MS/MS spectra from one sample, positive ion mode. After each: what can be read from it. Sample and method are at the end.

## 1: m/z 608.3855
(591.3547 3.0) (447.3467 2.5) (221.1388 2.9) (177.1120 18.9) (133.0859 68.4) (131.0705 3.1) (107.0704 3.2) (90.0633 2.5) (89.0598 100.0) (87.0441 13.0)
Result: Tentative: HO-PEG13-OH (C26H54O14, [M+NH4]+), C(O)COCCOCCOCCOCCOCCOCCOCCOCCOCCOCCOCCOCCO, or a close isomer. RT 2.2 min.
Peak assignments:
221.1388: C10H21O5+
177.1120: C8H17O4+
133.0859: C6H13O3+
89.0598: C4H9O2+
87.0441: C4H7O2+

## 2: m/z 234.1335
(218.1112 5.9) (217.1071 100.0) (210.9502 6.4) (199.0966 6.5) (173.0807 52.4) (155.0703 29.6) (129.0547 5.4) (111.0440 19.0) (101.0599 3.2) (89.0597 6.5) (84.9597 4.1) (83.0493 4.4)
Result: Composition C10H20NO5+; not identified further. RT 2.1 min.
Peak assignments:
217.1071: C10H17O5+ (NH3 lost)
199.0966: C10H15O4+ (H2O + NH3 lost)
173.0807: C8H13O4+ (C2H7NO lost)
155.0703: C8H11O3+ (C2H9NO2 lost)
129.0547: C6H9O3+
111.0440: C6H7O2+
89.0597: C4H9O2+
83.0493: C5H7O+

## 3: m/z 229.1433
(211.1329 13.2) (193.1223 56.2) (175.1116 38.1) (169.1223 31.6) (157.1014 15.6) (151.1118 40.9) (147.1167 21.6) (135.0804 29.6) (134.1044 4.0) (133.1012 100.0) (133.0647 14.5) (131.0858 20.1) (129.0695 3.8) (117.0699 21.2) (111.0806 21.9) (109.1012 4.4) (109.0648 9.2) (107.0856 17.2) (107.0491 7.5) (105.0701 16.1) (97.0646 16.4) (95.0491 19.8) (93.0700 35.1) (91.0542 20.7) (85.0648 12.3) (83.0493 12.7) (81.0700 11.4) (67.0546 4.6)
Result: C12H21O4+; most likely C12H20O4 as [M+H]+. No structure assigned. RT 1.9 min.
Peak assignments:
211.1329: C12H19O3+ (H2O lost)
193.1223: C12H17O2+ (2 H2O lost)
175.1116: C12H15O+ (3 H2O lost)
169.1223: C10H17O2+ (C2H4O2 lost)
157.1014: C12H13+ (H8O4 lost)
151.1118: C10H15O+ (C2H6O3 lost)
147.1167: C11H15+ (CH6O4 lost)
135.0804: C9H11O+ (C3H10O3 lost)
133.1012: C10H13+ (C2H8O4 lost)
133.0647: C9H9O+ (C3H12O3 lost)
131.0858: C10H11+ (C2H10O4 lost)
117.0699: C9H9+
111.0806: C7H11O+
109.1012: C8H13+
109.0648: C7H9O+
107.0856: C8H11+
107.0491: C7H7O+
105.0701: C8H9+
97.0646: C6H9O+
95.0491: C6H7O+
93.0700: C7H9+
91.0542: C7H7+
85.0648: C5H9O+
83.0493: C5H7O+
81.0700: C6H9+
67.0546: C5H7+

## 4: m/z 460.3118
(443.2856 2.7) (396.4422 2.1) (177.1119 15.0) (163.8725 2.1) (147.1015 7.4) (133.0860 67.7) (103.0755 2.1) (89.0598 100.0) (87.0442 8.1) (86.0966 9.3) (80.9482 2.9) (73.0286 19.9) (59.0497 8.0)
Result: C20H46NO10+; most likely C20H42O10 as [M+NH4]+. No structure assigned. RT 2.2 min.
Peak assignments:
177.1119: C8H17O4+
147.1015: C7H15O3+
133.0860: C6H13O3+
89.0598: C4H9O2+
87.0442: C4H7O2+
73.0286: C3H5O2+
59.0497: C3H7O+
Structure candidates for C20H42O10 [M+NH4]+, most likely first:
0.09 CC(O)COC(C)COCCOCCOCCOCCOCCOCCOCCO (in silico)
0.06 CC(CO)OCC(C)OCCOCCOCCOCCOCCOCCOCCO (in silico)
0.85 not listed

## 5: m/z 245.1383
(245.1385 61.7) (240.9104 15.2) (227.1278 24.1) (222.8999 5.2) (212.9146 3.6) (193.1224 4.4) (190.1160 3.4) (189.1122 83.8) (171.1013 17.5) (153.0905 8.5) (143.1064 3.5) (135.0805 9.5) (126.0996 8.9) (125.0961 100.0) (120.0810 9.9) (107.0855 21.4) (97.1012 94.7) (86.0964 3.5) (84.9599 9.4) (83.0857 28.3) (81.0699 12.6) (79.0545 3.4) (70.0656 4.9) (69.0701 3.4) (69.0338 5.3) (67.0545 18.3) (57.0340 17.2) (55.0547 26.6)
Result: Composition C12H21O5+; not identified further. RT 2.2 min.
Peak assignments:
245.1385: precursor
227.1278: C12H19O4+ (H2O lost)
189.1122: C9H17O4+ (C3H4O lost)
171.1013: C9H15O3+ (C3H6O2 lost)
153.0905: C9H13O2+ (C3H8O3 lost)
135.0805: C9H11O+
125.0961: C8H13O+
107.0855: C8H11+
97.1012: C7H13+
83.0857: C6H11+
81.0699: C6H9+
69.0338: C4H5O+
67.0545: C5H7+
57.0340: C3H5O+
55.0547: C4H7+

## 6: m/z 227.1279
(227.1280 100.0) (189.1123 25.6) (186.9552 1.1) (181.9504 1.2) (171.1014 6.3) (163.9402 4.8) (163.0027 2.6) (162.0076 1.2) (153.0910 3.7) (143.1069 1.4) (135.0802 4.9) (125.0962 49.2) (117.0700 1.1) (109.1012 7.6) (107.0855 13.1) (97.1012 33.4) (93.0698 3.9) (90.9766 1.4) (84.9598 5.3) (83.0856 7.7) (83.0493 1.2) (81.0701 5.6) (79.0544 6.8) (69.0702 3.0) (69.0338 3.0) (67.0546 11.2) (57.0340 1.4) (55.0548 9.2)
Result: Composition C12H19O4+; not identified further. RT 2.2 min.
Peak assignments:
227.1280: precursor
189.1123: C9H17O4+ (C3H2 lost)
171.1014: C9H15O3+ (C3H4O lost)
153.0910: C9H13O2+ (C3H6O2 lost)
135.0802: C9H11O+ (C3H8O3 lost)
125.0962: C8H13O+
109.1012: C8H13+
107.0855: C8H11+
97.1012: C7H13+
93.0698: C7H9+
83.0856: C6H11+
81.0701: C6H9+
79.0544: C6H7+
69.0702: C5H9+
69.0338: C4H5O+
67.0546: C5H7+
55.0548: C4H7+

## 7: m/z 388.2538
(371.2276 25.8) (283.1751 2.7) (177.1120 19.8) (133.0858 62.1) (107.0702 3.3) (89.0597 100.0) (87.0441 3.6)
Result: [M+NH4]+ of C16H34O9: Octaethylene glycol, OCCOCCOCCOCCOCCOCCOCCOCCO. Likely class: Organooxygen compounds. RT 1.8 min.
Peak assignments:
371.2276: C16H35O9+ (NH3 lost)
177.1120: C8H17O4+ from *CCOCCOCCOCCO
133.0858: C6H13O3+ from *CCOCCOCCO
89.0597: C4H9O2+ from *CCOCCO
Structure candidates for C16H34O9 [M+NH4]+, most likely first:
0.91 Octaethylene glycol, OCCOCCOCCOCCOCCOCCOCCOCCO
0.09 not listed

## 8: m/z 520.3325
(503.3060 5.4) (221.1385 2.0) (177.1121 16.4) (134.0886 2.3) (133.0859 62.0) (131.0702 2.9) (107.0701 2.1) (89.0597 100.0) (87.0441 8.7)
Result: undecaethylene glycol, C22H46O12, [M+NH4]+, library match (level 2). SMILES OCCOCCOCCOCCOCCOCCOCCOCCOCCOCCOCCO. RT 2.0 min.
Peak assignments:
503.3060: C22H47O12+ (NH3 lost)
221.1385: C10H21O5+ from *CCOCCOCCOCCOCCO
177.1121: C8H17O4+ from *CCOCCOCCOCCO
133.0859: C6H13O3+ from *CCOCCOCCO
131.0702: C6H11O3+
89.0597: C4H9O2+ from *CCOCCO
87.0441: C4H7O2+

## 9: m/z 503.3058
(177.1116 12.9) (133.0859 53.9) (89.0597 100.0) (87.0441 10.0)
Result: C22H46O12, seen as [M+H]+. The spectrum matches undecaethylene glycol, OCCOCCOCCOCCOCCOCCOCCOCCOCCOCCOCCO (MSI level 2). RT 2.0 min.
Peak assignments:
177.1116: C8H17O4+ from *CCOCCOCCOCCO
133.0859: C6H13O3+ from *CCOCCOCCO
89.0597: C4H9O2+ from *CCOCCO
87.0441: C4H7O2+

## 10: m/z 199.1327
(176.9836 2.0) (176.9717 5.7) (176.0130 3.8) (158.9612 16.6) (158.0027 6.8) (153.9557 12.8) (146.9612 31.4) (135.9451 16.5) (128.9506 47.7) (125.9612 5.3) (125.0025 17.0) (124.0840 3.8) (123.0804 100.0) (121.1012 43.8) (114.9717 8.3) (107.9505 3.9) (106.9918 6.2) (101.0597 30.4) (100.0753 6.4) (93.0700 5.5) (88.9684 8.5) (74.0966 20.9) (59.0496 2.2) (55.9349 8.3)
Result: C11H19O3+; most likely C11H18O3 as [M+H]+. No structure assigned. RT 1.8 min.
Peak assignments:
123.0804: C8H11O+ (C3H8O2 lost)
121.1012: C9H13+ (C2H6O3 lost)
101.0597: C5H9O2+ (C6H10O lost)
93.0700: C7H9+

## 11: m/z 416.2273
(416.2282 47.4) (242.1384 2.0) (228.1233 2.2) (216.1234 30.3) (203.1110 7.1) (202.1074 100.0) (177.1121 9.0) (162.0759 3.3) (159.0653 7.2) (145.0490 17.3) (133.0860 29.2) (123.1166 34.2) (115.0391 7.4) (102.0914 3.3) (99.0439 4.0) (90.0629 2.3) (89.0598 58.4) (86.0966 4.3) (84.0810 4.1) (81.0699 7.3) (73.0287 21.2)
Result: C20H34NO8+; most likely C20H33NO8 as [M+H]+. No structure assigned. RT 1.9 min.
Peak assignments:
416.2282: precursor
216.1234: C10H18NO4+
202.1074: C9H16NO4+
177.1121: C8H17O4+
159.0653: C7H11O4+
145.0490: C6H9O4+
133.0860: C6H13O3+
123.1166: C9H15+
115.0391: C5H7O3+
89.0598: C4H9O2+
86.0966: C5H12N+
84.0810: C5H10N+
81.0699: C6H9+
73.0287: C3H5O2+

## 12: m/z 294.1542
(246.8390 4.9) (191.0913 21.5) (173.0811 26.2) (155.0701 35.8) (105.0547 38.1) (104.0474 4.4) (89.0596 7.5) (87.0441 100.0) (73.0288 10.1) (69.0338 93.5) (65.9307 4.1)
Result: Composition C12H24NO7+; not identified further. RT 2.3 min.
Peak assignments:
191.0913: C8H15O5+
173.0811: C8H13O4+
155.0701: C8H11O3+
105.0547: C4H9O3+
89.0596: C4H9O2+
87.0441: C4H7O2+
73.0288: C3H5O2+
69.0338: C4H5O+

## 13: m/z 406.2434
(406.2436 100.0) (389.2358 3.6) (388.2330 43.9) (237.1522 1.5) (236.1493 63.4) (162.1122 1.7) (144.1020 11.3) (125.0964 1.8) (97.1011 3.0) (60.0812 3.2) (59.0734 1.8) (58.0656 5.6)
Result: C19H36NO8+; most likely C19H35NO8 as [M+H]+. No structure assigned. RT 2.1 min.
Peak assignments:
406.2436: precursor
388.2330: C19H34NO7+ (H2O lost)
236.1493: C10H22NO5+
144.1020: C7H14NO2+
97.1011: C7H13+
60.0812: C3H10N+
58.0656: C3H8N+

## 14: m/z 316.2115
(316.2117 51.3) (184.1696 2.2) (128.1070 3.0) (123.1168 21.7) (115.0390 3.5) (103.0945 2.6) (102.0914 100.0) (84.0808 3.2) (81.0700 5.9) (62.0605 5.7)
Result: C16H30NO5+; most likely C16H29NO5 as [M+H]+. No structure assigned. Likely class: Fatty Acyls. RT 1.6 min.
Peak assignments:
316.2117: precursor
123.1168: C9H15+
102.0914: C5H12NO+
81.0700: C6H9+
62.0605: C2H8NO+
Structure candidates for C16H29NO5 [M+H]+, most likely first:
0.11 COC(=O)CCC(=O)OCCN1C(C)(C)CC(O)CC1(C)C
0.03 CC1(C)CC(OC(=O)CCCC(=O)O)CC(C)(C)N1CCO (in silico)
0.03 COC(=O)CCC(=O)OC1CC(C)(C)N(CCO)C(C)(C)C1 (in silico)
0.83 not listed

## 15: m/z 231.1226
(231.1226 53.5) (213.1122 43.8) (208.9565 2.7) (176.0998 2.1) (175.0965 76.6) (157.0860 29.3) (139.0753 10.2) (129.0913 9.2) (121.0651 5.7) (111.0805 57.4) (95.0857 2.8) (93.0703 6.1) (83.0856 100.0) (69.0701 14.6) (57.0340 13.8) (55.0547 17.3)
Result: Composition C11H19O5+; not identified further. RT 2.0 min.
Peak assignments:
231.1226: precursor
213.1122: C11H17O4+ (H2O lost)
175.0965: C8H15O4+ (C3H4O lost)
157.0860: C8H13O3+ (C3H6O2 lost)
139.0753: C8H11O2+ (C3H8O3 lost)
129.0913: C7H13O2+
121.0651: C8H9O+
111.0805: C7H11O+
93.0703: C7H9+
83.0856: C6H11+
69.0701: C5H9+
57.0340: C3H5O+
55.0547: C4H7+
Structure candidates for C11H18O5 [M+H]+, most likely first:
0.24 8-(oxiran-2-ylmethoxy)-8-oxooctanoic acid, O=C(O)CCCCCCC(=O)OCC1CO1
0.03 O=C1CCCCCCC(=O)OC(CO)CO1 (in silico)
0.73 not listed

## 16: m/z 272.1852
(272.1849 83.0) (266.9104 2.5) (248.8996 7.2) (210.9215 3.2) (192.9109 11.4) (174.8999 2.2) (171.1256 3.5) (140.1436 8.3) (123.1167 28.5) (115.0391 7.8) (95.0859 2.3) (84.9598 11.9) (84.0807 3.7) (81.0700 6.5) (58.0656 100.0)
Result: C14H26NO4+; most likely C14H25NO4 as [M+H]+. No structure assigned. RT 1.7 min.
Peak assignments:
272.1849: precursor
140.1436: C9H18N+
123.1167: C9H15+
115.0391: C5H7O3+
81.0700: C6H9+
58.0656: C3H8N+
Structure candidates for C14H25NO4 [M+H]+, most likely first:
0.30 COC(=O)CCC(=O)OC1CC(C)(C)NC(C)(C)C1
0.28 CC1(C)CC(OC(=O)CCCC(=O)O)CC(C)(C)N1
0.04 CC(CC(=O)OC1CC(C)(C)NC(C)(C)C1)C(=O)O
0.38 not listed

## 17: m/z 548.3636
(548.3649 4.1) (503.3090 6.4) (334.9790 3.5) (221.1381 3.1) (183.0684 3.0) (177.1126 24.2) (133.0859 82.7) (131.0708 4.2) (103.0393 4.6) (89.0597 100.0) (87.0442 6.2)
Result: C24H54NO12+; most likely C24H50O12 as [M+NH4]+. No structure assigned. RT 2.0 min.
Peak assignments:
548.3649: precursor
177.1126: C8H17O4+
133.0859: C6H13O3+
131.0708: C6H11O3+
103.0393: C4H7O3+
89.0597: C4H9O2+
87.0442: C4H7O2+
Structure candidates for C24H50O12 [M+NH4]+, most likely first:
0.13 CCOCCOCCOCCOCCOCCOCCOCCOCCOCCOCCOCCO (in silico)
0.87 not listed

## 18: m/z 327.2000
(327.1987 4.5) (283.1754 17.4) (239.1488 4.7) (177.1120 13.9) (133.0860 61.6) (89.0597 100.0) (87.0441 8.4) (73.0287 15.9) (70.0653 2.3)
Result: Composition C14H31O8+; not identified further. RT 1.6 min.
Peak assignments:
327.1987: precursor
283.1754: C12H27O7+ (C2H4O lost)
239.1488: C10H23O6+ (C4H8O2 lost)
177.1120: C8H17O4+
133.0860: C6H13O3+
89.0597: C4H9O2+
87.0441: C4H7O2+
73.0287: C3H5O2+

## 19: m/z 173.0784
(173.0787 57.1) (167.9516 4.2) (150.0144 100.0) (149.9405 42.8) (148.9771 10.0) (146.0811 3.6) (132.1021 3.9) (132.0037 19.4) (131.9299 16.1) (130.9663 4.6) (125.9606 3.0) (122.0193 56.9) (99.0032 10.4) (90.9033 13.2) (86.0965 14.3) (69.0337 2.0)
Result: Unassigned. RT 2.2 min.

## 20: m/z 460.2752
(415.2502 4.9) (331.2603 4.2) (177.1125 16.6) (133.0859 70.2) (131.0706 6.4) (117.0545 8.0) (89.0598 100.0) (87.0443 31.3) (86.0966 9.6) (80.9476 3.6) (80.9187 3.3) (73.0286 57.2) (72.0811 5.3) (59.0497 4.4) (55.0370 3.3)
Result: C19H42NO11+; most likely C19H38O11 as [M+NH4]+. No structure assigned. RT 2.1 min.
Peak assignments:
177.1125: C8H17O4+
133.0859: C6H13O3+
131.0706: C6H11O3+
117.0545: C5H9O3+
89.0598: C4H9O2+
87.0443: C4H7O2+
73.0286: C3H5O2+
59.0497: C3H7O+
Structure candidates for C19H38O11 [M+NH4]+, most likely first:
0.21 O=COCCOCCOCCOCCOCCOCCOCCOCCOCCO (in silico)
0.79 not listed

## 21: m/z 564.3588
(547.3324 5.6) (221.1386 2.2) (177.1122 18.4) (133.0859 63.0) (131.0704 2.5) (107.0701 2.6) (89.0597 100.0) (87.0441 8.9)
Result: Putatively dodecaethylene glycol (C24H50O13, [M+NH4]+): OCCOCCOCCOCCOCCOCCOCCOCCOCCOCCOCCOCCO. RT 2.1 min.
Peak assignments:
547.3324: C24H51O13+ (NH3 lost)
221.1386: C10H21O5+ from *CCOCCOCCOCCOCCO
177.1122: C8H17O4+ from *CCOCCOCCOCCO
133.0859: C6H13O3+ from *CCOCCOCCO
131.0704: C6H11O3+
89.0597: C4H9O2+ from *CCOCCO
87.0441: C4H7O2+

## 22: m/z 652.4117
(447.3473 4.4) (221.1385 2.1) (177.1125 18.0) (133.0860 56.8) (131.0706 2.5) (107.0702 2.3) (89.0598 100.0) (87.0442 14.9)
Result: C28H58O15, [M+NH4]+: HO-PEG14-OH or an isomer (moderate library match). OCCOCCOCCOCCOCCOCCOCCOCCOCCOCCOCCOCCOCCOCCO. RT 2.2 min.
Peak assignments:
221.1385: C10H21O5+
177.1125: C8H17O4+
133.0860: C6H13O3+
131.0706: C6H11O3+
89.0598: C4H9O2+
87.0442: C4H7O2+

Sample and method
Source given for the study: environmental samples
Instrument: Q Exactive
Preparation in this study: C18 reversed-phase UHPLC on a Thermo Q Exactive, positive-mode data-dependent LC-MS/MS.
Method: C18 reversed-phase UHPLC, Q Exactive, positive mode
Title: EMP 500 Metabolomics
